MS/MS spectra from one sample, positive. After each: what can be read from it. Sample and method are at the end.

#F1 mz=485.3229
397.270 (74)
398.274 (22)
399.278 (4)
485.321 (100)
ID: Ion C28H46NaO5+, likely [M+Na]+ of C28H46O5; structure open. tR 440 s.
Possible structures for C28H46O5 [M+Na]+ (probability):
  CCCC(=O)OC1CCC2(C)C(C1)CC(O)C1C2CCC2(C)C(C(C)CCC(=O)O)CCC12 (in silico) (6%)
  CC(CCC(=O)OCC=CCO)C1CCC2C3CCC4CC(O)CCC4(C)C3CC(O)C12C (4%)
  CCCC(=O)OC1CCC2(C)C(CCC3C2CC(O)C2(C)C(C(C)CCC(=O)O)CCC32)C1 (in silico) (4%)
  none of these (86%)

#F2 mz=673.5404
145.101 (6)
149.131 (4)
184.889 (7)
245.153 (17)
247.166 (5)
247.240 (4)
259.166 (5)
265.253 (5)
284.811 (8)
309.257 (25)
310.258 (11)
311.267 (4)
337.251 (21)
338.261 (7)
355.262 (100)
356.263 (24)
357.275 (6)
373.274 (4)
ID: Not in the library, but it fragments like *OC1CCC2(C)C(C1)CC(O)C1C2CC(O)C2(C)C(C(C)CCC(=O)O)CCC12 with * = one 19:1 acyl chain offset by -14.0157 = -CH2. Ion C42H73O6+, neutral C42H72O6. Treat the relationship as a lead only. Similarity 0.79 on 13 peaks. tR 560 s.
Assigned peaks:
  357.275 C24H37O2+
  355.262 C24H35O2+
  337.251 C24H33O+
  259.166 C17H23O2+
  247.166 C16H23O2+
  245.153 C16H21O2+
  149.131 C11H17+

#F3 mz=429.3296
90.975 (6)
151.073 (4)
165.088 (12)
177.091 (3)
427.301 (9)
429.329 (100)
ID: No annotation. tR 585 s.

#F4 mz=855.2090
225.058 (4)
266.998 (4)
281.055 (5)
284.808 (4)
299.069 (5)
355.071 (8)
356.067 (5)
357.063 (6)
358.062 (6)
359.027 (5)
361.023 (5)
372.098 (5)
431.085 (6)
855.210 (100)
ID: Unassigned. tR 610 s.

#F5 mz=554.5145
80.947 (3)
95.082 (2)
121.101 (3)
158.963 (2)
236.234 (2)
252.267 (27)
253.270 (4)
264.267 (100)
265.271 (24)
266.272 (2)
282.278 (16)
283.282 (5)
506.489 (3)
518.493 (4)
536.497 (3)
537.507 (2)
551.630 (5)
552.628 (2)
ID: Ion C34H68NO4+, likely [M+H]+ of C34H67NO4; structure open. tR 612 s.
Assigned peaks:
  282.278 C18H36NO+
  264.267 C18H34N+
  252.267 C17H34N+

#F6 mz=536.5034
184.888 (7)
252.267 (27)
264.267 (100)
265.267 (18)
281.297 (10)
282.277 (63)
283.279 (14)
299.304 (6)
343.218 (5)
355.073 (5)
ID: Cer 18:1;O2/16:1, C34H65NO3, [M+H]+; ceramide by its class-specific fragments. tR 613 s.
Assigned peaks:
  282.277 C18H36NO+
  264.267 C18H34N+
  252.267 C17H34N+

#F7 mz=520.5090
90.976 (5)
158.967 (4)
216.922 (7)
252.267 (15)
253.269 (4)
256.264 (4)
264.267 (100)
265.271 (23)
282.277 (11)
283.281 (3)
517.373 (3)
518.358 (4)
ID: ceramide; Cer 18:1;O2/16:0; C34H67NO3; [M+H-H2O]+. tR 636 s.
Assigned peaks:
  282.277 C18H36NO+
  264.267 C18H34N+
  252.267 C17H34N+

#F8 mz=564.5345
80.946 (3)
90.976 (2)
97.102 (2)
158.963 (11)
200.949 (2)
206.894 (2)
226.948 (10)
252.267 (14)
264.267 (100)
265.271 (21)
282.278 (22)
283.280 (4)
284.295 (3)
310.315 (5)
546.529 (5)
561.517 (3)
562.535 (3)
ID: [M+H]+ of Cer 18:1;O2/18:1, C36H69NO3 (rule-based lipid annotation). Double-bond positions are not determined. tR 642 s.
Assigned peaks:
  282.278 C18H36NO+
  264.267 C18H34N+
  252.267 C17H34N+

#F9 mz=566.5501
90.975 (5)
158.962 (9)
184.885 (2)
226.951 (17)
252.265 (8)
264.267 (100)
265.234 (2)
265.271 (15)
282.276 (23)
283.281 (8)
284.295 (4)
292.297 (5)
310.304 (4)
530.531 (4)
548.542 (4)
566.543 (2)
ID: Cer 18:1;O2/18:0, C36H71NO3, [M+H]+; ceramide by its class-specific fragments. Double-bond positions are not determined. tR 677 s.
Assigned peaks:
  566.543 precursor
  292.297 C20H38N+
  284.295 C18H38NO+
  282.276 C18H36NO+
  264.267 C18H34N+
  252.265 C17H34N+

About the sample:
Species: Homo sapiens
Mass spectrometer: maXis
Study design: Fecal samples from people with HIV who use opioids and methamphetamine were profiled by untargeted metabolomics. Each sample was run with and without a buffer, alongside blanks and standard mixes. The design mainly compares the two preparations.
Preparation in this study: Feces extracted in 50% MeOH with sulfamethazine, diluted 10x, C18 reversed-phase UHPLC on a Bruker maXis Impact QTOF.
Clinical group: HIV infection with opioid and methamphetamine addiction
Extract: 50% methanol
Material: feces
Method: C18 RP-UHPLC, Bruker maXis Impact
Treatment: no buffer
Study: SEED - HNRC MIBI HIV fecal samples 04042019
